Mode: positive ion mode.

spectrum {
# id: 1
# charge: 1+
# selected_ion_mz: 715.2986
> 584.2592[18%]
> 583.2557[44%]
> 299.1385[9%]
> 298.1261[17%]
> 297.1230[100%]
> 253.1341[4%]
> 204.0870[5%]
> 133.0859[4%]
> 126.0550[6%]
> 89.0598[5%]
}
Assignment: Ion C38H43N4O10+, likely [M+H]+ of C38H42N4O10; structure open. Confidence 0.93. Retention time: 187 s.
Fragment ions: m/z 126.0550 C6H8NO2+; m/z 204.0870 C8H14NO5+; m/z 297.1230 C17H17N2O3+; m/z 299.1385 C17H19N2O3+; m/z 583.2557 C33H35N4O6+

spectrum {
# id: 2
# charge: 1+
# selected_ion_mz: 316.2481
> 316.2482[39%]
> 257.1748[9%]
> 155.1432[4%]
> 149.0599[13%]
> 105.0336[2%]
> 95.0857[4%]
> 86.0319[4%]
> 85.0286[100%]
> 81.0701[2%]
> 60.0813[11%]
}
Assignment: C17H33NO4, seen as [M+H]+: CAR 10:0. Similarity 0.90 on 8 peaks. Retention time: 187 s.
Fragment ions: m/z 60.0813 C3H10N+; m/z 81.0701 C6H9+; m/z 85.0286 C4H5O2+; m/z 95.0857 C7H11+; m/z 155.1432 C10H19O+; m/z 257.1748 C14H25O4+; m/z 316.2482 C17H34NO4+ precursor

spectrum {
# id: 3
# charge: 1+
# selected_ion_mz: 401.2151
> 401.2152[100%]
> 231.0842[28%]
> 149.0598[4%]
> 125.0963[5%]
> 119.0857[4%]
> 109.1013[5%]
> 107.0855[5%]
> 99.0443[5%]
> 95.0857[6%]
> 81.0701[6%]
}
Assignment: Ion C18H34NaO8+, likely [M+Na]+ of C18H34O8; structure open. Confidence 0.90. Retention time: 192 s.
Fragment ions: m/z 81.0701 C6H9+; m/z 95.0857 C7H11+; m/z 99.0443 C5H7O2+; m/z 107.0855 C8H11+; m/z 109.1013 C8H13+; m/z 119.0857 C9H11+; m/z 125.0963 C8H13O+; m/z 149.0598 C9H9O2+; m/z 231.0842 C8H16NaO6+; m/z 401.2152 C18H34NaO8+ precursor

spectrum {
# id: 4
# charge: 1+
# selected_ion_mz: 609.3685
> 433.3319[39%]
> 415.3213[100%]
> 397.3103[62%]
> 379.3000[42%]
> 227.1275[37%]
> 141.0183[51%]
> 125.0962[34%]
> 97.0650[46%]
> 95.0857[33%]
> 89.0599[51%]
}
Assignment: Ion formula C33H53O10+; adduct and structure open. Class: Steroids and steroid derivatives. Confidence 0.95. Retention time: 192 s.
Fragment ions: m/z 89.0599 C4H9O2+; m/z 95.0857 C7H11+; m/z 97.0650 C6H9O+; m/z 125.0962 C8H13O+; m/z 141.0183 C6H5O4+; m/z 227.1275 C12H19O4+; m/z 379.3000 C27H39O+; m/z 397.3103 C27H41O2+; m/z 415.3213 C27H43O3+; m/z 433.3319 C27H45O4+

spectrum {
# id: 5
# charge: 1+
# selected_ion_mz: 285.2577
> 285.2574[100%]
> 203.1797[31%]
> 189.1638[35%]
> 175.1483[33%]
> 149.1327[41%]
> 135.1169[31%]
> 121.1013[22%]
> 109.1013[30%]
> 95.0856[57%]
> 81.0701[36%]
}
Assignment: Ion formula C21H33+; adduct and structure open. Confidence 1.00. Retention time: 193 s.
Possible structures (probability): 0.45 pregnanediol, CC(O)C1CCC2C3CCC4CC(O)CCC4(C)C3CCC12C as [M+H-2H2O]+; 0.04 5alpha-pregnene-3beta-ol, C=CC1CCC2C3CCC4CC(O)CCC4(C)C3CCC12C as [M+H-H2O]+; 0.51 not listed
Fragment ions: m/z 81.0701 C6H9+; m/z 95.0856 C7H11+; m/z 109.1013 C8H13+; m/z 121.1013 C9H13+; m/z 135.1169 C10H15+; m/z 149.1327 C11H17+; m/z 175.1483 C13H19+; m/z 189.1638 C14H21+; m/z 203.1797 C15H23+; m/z 285.2574 C21H33+ precursor

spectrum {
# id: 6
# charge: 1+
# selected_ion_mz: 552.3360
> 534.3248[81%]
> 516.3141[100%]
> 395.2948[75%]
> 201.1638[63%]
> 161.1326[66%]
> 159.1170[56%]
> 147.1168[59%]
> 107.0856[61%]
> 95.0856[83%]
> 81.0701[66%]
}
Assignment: Ion formula C30H50NO6S+; adduct and structure open. Class: Steroids and steroid derivatives. Confidence 0.94. Retention time: 194 s.
Fragment ions: m/z 81.0701 C6H9+; m/z 95.0856 C7H11+; m/z 107.0856 C8H11+; m/z 147.1168 C11H15+; m/z 159.1170 C12H15+; m/z 161.1326 C12H17+; m/z 201.1638 C15H21+; m/z 395.2948 C27H39O2+; m/z 516.3141 C30H46NO4S+; m/z 534.3248 C30H48NO5S+

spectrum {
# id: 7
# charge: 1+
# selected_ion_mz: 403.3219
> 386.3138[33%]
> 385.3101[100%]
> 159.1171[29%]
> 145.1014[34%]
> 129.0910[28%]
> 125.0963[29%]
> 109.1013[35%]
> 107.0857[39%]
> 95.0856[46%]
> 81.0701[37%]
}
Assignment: Ion formula C26H43O3+; adduct and structure open. Class: Steroids and steroid derivatives. Confidence 1.00. Retention time: 194 s.
Fragment ions: m/z 81.0701 C6H9+; m/z 95.0856 C7H11+; m/z 107.0857 C8H11+; m/z 109.1013 C8H13+; m/z 125.0963 C8H13O+; m/z 129.0910 C7H13O2+; m/z 145.1014 C11H13+; m/z 159.1171 C12H15+; m/z 385.3101 C26H41O2+

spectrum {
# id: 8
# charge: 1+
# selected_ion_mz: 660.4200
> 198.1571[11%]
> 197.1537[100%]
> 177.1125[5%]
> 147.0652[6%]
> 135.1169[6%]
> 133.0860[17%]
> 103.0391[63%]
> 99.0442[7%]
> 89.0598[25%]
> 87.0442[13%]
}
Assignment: Ion C30H62NO14+, likely [M+NH4]+ of C30H58O14; structure open. Confidence 0.99. Retention time: 197 s.
Fragment ions: m/z 87.0442 C4H7O2+; m/z 89.0598 C4H9O2+; m/z 99.0442 C5H7O2+; m/z 103.0391 C4H7O3+; m/z 133.0860 C6H13O3+; m/z 135.1169 C10H15+; m/z 147.0652 C6H11O4+; m/z 177.1125 C8H17O4+; m/z 197.1537 C12H21O2+

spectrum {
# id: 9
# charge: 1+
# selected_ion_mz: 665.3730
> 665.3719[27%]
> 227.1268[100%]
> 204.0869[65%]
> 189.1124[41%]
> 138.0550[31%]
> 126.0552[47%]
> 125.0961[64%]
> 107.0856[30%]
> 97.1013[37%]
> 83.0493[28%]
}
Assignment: Ion C30H58NaO14+, likely [M+Na]+ of C30H58O14; structure open. Another ion of the same compound would help confirm this. Confidence 0.92. Retention time: 197 s.
Fragment ions: m/z 83.0493 C5H7O+; m/z 97.1013 C7H13+; m/z 107.0856 C8H11+; m/z 125.0961 C8H13O+; m/z 189.1124 C9H17O4+; m/z 665.3719 C30H58NaO14+ precursor

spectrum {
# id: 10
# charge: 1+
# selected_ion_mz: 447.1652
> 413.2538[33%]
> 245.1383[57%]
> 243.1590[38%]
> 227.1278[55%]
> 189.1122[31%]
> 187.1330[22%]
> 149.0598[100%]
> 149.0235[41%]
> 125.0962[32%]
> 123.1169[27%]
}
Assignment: Ion formula C23H27O9+; adduct and structure open. Another ion of the same compound would help confirm this. Confidence 0.94. Retention time: 199 s.
Fragment ions: m/z 123.1169 C9H15+; m/z 125.0962 C8H13O+; m/z 149.0235 C8H5O3+; m/z 149.0598 C9H9O2+; m/z 187.1330 C10H19O3+; m/z 189.1122 C9H17O4+; m/z 227.1278 C12H19O4+; m/z 245.1383 C12H21O5+

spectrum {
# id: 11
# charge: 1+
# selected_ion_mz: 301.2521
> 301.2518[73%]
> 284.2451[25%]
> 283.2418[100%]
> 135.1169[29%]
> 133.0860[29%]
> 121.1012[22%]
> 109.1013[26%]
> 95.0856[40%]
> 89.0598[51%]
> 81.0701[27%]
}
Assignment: Ion formula C21H33O+; adduct and structure open. Class: Steroids and steroid derivatives. Confidence 0.97. Retention time: 199 s.
Possible structures for C21H32O [M+H]+ (probability): 0.07 CC=C1CCC2C3CC=C4CC(O)CCC4(C)C3CCC12C; 0.06 5alpha-Pregn-2-en-20-one, CC(=O)C1CCC2C3CCC4CC=CCC4(C)C3CCC12C; 0.06 CC=C1CCC2C3CC=C4CC(O)CCC4(C)C3CC(C)C12; 0.81 not listed
Fragment ions: m/z 81.0701 C6H9+; m/z 95.0856 C7H11+; m/z 109.1013 C8H13+; m/z 121.1012 C9H13+; m/z 135.1169 C10H15+; m/z 283.2418 C21H31+; m/z 301.2518 C21H33O+ precursor

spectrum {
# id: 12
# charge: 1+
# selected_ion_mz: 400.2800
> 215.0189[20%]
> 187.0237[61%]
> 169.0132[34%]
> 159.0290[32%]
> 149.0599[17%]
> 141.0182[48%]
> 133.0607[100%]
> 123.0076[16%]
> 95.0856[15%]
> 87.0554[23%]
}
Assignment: Ion C20H38N3O5+, likely [M+H]+ of C20H37N3O5; structure open. Confidence 0.93. Retention time: 231 s.
Possible structures for C20H37N3O5 [M+H]+ (probability): 0.44 CCCCCCCCCCCCCC(=O)NCC(=O)NC(CC(N)=O)C(=O)O; 0.56 not listed
Fragment ions: m/z 87.0554 C3H7N2O+; m/z 95.0856 C7H11+; m/z 133.0607 C4H9N2O3+; m/z 141.0182 C6H5O4+; m/z 149.0599 C9H9O2+; m/z 159.0290 C6H7O5+; m/z 169.0132 C7H5O5+

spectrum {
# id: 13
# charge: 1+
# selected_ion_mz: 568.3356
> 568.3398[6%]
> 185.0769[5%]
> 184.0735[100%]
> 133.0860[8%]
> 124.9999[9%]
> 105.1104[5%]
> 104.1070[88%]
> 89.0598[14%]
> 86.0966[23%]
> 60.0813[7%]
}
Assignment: Level 3: C30H50NO7P | [M+H]+ | LPC 22:6 or isomer. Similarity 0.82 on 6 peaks. Retention time: 235 s.
Fragment ions: m/z 60.0813 C3H10N+; m/z 86.0966 C5H12N+; m/z 104.1070 C5H14NO+; m/z 124.9999 C2H6O4P+; m/z 184.0735 C5H15NO4P+; m/z 568.3398 C30H51NO7P+ precursor

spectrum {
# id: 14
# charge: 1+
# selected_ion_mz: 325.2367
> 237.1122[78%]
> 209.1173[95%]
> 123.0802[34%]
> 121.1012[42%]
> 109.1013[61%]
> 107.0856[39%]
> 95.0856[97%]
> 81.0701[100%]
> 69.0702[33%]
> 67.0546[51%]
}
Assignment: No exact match. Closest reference: FA 18:2;O ([M+H-H2O]+ 279.2319), shifted by +46.0055 (+CH2O2). Ion formula C19H33O4+. Treat the relationship as a lead only. Retention time: 240 s.
Fragment ions: m/z 67.0546 C5H7+; m/z 69.0702 C5H9+; m/z 81.0701 C6H9+; m/z 95.0856 C7H11+; m/z 107.0856 C8H11+; m/z 109.1013 C8H13+; m/z 121.1012 C9H13+; m/z 123.0802 C8H11O+; m/z 209.1173 C12H17O3+

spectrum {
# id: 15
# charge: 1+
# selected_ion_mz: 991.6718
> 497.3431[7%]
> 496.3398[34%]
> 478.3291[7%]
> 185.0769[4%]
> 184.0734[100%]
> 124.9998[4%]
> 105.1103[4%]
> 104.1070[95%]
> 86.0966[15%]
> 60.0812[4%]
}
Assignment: Ion formula C48H101N2O14P2+; adduct and structure open. Confidence 0.98. Retention time: 245 s.
Fragment ions: m/z 60.0812 C3H10N+; m/z 86.0966 C5H12N+; m/z 104.1070 C5H14NO+; m/z 124.9998 C2H6O4P+; m/z 184.0734 C5H15NO4P+

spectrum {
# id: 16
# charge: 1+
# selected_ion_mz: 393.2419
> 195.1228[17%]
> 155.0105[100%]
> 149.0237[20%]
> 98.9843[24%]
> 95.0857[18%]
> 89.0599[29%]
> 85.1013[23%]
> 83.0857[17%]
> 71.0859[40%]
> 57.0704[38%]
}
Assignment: Ion formula C19H38O6P+; adduct and structure open. Confidence 1.00. Retention time: 305 s.
Possible structures for C19H37O6P [M+H]+ (probability): 0.30 CPA(16:0/0:0), CCCCCCCCCCCCCCCC(=O)OCC1COP(=O)(O)O1; 0.70 not listed
Fragment ions: m/z 57.0704 C4H9+; m/z 71.0859 C5H11+; m/z 83.0857 C6H11+; m/z 85.1013 C6H13+; m/z 89.0599 C4H9O2+; m/z 95.0857 C7H11+; m/z 98.9843 H4O4P+; m/z 149.0237 C8H5O3+; m/z 155.0105 C3H8O5P+

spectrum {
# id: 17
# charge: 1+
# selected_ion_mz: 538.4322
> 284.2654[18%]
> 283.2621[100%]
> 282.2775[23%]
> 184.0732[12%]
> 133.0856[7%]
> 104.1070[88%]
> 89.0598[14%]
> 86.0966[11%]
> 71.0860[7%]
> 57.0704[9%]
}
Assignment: Ion formula C28H60NO8+; adduct and structure open. Confidence 0.92. Retention time: 318 s.
Fragment ions: m/z 57.0704 C4H9+; m/z 71.0860 C5H11+; m/z 184.0732 C9H12O4+•; m/z 282.2775 C18H36NO+; m/z 283.2621 C18H35O2+

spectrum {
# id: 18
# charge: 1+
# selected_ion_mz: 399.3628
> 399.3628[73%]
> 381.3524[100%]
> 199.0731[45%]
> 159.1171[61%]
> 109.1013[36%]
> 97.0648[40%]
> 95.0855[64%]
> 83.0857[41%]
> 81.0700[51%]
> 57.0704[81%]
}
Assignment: Ion formula C28H47O+; adduct and structure open. Confidence 1.00. Retention time: 320 s.
Fragment ions: m/z 57.0704 C4H9+; m/z 81.0700 C6H9+; m/z 83.0857 C6H11+; m/z 95.0855 C7H11+; m/z 97.0648 C6H9O+; m/z 109.1013 C8H13+; m/z 159.1171 C12H15+; m/z 381.3524 C28H45+; m/z 399.3628 C28H47O+ precursor

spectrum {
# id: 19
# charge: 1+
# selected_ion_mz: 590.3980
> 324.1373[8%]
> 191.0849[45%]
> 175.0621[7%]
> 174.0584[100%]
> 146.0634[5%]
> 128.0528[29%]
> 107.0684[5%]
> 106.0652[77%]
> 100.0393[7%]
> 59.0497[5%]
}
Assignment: Ion C33H56N3O4S+, likely [M+H]+ of C33H55N3O4S; structure open. Confidence 0.92. Retention time: 321 s.
Possible structures for C33H55N3O4S [M+H]+ (probability): 0.22 CCCCCCCCCCCCCCCCCC(=O)NC(C(=O)NCC1NC(C(=O)O)C(C)(C)S1)c1ccccc1 (in silico); 0.78 not listed
Fragment ions: m/z 59.0497 C3H7O+; m/z 100.0393 C4H6NO2+; m/z 106.0652 C7H8N+; m/z 128.0528 C6H10NS+; m/z 146.0634 C6H12NOS+; m/z 174.0584 C7H12NO2S+

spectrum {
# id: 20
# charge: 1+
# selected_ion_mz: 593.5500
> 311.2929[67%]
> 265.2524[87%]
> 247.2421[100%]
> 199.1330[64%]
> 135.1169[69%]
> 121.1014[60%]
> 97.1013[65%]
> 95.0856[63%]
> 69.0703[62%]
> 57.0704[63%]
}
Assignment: Ion formula C38H73O4+; adduct and structure open. Class: Fatty Acyls. Confidence 0.99. Retention time: 328 s.
Fragment ions: m/z 57.0704 C4H9+; m/z 69.0703 C5H9+; m/z 95.0856 C7H11+; m/z 97.1013 C7H13+; m/z 121.1014 C9H13+; m/z 135.1169 C10H15+; m/z 199.1330 C11H19O3+; m/z 247.2421 C18H31+; m/z 265.2524 C18H33O+; m/z 311.2929 C20H39O2+

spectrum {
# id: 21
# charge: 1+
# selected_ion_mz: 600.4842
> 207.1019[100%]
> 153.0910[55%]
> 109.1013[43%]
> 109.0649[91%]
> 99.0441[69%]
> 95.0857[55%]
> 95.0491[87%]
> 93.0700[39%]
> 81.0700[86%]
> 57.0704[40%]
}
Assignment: Formula only (level 4): C34H65NO7, [M+H]+. Retention time: 353 s.
Fragment ions: m/z 57.0704 C4H9+; m/z 81.0700 C6H9+; m/z 93.0700 C7H9+; m/z 95.0491 C6H7O+; m/z 95.0857 C7H11+; m/z 99.0441 C5H7O2+; m/z 109.0649 C7H9O+; m/z 109.1013 C8H13+; m/z 153.0910 C9H13O2+; m/z 207.1019 C12H15O3+

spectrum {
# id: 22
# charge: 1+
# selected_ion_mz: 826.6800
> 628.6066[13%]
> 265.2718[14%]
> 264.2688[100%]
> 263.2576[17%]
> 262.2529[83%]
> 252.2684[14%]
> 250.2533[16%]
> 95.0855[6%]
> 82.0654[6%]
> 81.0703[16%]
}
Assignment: Ion C48H92NO9+, likely [M+H]+ of C48H91NO9; structure open. Confidence 0.96. Retention time: 362 s.
Fragment ions: m/z 81.0703 C6H9+; m/z 82.0654 C5H8N+; m/z 95.0855 C7H11+; m/z 250.2533 C17H32N+; m/z 252.2684 C17H34N+; m/z 262.2529 C18H32N+; m/z 264.2688 C18H34N+; m/z 628.6066 C42H78NO2+

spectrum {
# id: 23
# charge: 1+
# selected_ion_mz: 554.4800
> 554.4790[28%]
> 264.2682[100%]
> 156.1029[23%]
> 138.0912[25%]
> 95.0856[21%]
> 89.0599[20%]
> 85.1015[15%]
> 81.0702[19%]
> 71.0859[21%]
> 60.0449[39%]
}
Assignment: Ion C33H64NO5+; neutral C33H63NO5, RDBE 3; structure open. Retention time: 365 s.
Fragment ions: m/z 60.0449 C2H6NO+; m/z 71.0859 C5H11+; m/z 81.0702 C6H9+; m/z 85.1015 C6H13+; m/z 95.0856 C7H11+; m/z 138.0912 C8H12NO+; m/z 156.1029 C8H14NO2+; m/z 264.2682 C18H34N+; m/z 554.4790 C33H64NO5+ precursor

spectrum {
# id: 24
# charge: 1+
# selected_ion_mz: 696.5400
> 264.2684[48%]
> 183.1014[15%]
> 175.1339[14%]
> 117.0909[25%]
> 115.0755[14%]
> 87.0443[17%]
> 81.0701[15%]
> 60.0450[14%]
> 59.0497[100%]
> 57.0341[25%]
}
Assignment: HexCer 18:1;O2/16:2, C40H73NO8, [M+H]+; hexosylceramide by its class-specific fragments. Double-bond positions are not determined. Retention time: 368 s.
Fragment ions: m/z 57.0341 C3H5O+; m/z 59.0497 C3H7O+; m/z 60.0450 C2H6NO+; m/z 81.0701 C6H9+; m/z 87.0443 C4H7O2+; m/z 115.0755 C6H11O2+; m/z 117.0909 C6H13O2+; m/z 175.1339 C9H19O3+; m/z 183.1014 C10H15O3+; m/z 264.2684 C18H34N+

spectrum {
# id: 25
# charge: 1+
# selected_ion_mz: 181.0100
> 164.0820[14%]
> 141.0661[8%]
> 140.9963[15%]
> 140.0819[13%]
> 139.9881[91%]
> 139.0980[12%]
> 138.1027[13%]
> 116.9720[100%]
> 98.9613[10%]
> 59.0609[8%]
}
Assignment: No annotation. Retention time: 412 s.

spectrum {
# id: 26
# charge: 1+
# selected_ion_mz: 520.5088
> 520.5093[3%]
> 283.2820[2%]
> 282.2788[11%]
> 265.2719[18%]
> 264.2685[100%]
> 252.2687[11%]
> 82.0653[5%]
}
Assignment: Ion formula C34H66NO2+; adduct and structure open. Confidence 1.00. Retention time: 420 s.
Fragment ions: m/z 82.0653 C5H8N+; m/z 252.2687 C17H34N+; m/z 264.2685 C18H34N+; m/z 282.2788 C18H36NO+; m/z 520.5093 C34H66NO2+ precursor

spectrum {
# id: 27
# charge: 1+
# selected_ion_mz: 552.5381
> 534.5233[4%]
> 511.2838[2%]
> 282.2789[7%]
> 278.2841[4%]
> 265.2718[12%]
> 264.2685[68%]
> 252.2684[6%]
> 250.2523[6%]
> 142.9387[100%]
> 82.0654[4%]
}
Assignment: Head-group and chain ions give ceramide: Cer 18:1;O2/17:0, C35H69NO3, [M+H]+. Double-bond positions are not determined. Retention time: 447 s.
Fragment ions: m/z 250.2523 C17H32N+; m/z 252.2684 C17H34N+; m/z 264.2685 C18H34N+; m/z 278.2841 C19H36N+; m/z 282.2789 C18H36NO+

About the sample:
Organism: Homo sapiens
Instrument: Q Exactive
Study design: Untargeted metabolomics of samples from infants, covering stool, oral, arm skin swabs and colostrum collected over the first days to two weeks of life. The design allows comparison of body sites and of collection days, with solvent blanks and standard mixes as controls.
Material: feces
Time: day 3
Method: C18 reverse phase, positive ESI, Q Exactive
Extract: ethanol-water (9:1)
Keywords: SEED, untargeted metabolomics, fecal
